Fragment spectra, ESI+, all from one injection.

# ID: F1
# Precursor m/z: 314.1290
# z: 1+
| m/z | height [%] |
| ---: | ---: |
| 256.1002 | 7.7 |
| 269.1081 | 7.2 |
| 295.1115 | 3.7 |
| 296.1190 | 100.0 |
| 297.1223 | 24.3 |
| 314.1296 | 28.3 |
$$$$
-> Fragments: 296.1190 C20H14N3+, 269.1081 C19H13N2+. C20H16N3O+; most likely C20H15N3O as [M+H]+. No structure assigned. RT = 696 s.
Chance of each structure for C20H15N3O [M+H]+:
  OC1CNc2c1c1c3ccccc3[nH]c1c1[nH]c3ccccc3c21 (in silico) 0.14
  something else 0.86

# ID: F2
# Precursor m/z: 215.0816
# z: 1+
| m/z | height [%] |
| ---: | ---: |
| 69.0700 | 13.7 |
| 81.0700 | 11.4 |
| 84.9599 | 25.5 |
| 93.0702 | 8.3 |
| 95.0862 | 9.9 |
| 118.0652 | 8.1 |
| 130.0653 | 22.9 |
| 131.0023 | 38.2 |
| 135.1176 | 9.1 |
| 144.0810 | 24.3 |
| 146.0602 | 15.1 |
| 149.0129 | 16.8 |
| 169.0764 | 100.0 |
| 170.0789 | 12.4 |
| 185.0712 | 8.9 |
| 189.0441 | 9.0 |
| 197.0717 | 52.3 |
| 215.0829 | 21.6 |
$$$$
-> Fragments: 197.0717 C12H9N2O+, 169.0764 C11H9N2+. Ion formula C12H11N2O2+; adduct and structure open. RT = 702 s

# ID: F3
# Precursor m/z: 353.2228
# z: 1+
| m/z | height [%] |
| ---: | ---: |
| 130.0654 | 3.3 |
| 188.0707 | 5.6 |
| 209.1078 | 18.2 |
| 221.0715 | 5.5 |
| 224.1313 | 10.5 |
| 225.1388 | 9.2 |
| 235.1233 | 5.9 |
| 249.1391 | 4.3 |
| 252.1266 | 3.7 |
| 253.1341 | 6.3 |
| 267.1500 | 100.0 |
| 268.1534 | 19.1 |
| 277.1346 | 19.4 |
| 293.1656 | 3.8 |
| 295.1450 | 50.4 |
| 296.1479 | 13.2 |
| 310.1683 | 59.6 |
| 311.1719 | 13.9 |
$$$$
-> Fragments: 295.1450 C18H19N2O2+, 267.1500 C17H19N2O+, 209.1078 C14H13N2+. Ion formula C22H29N2O2+; adduct and structure open. RT = 676 s

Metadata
Mass spectrometer: maXis
Preparation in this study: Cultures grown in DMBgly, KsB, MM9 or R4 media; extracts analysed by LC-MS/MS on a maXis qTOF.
Run type: medium control
Medium: DMBgly
Title: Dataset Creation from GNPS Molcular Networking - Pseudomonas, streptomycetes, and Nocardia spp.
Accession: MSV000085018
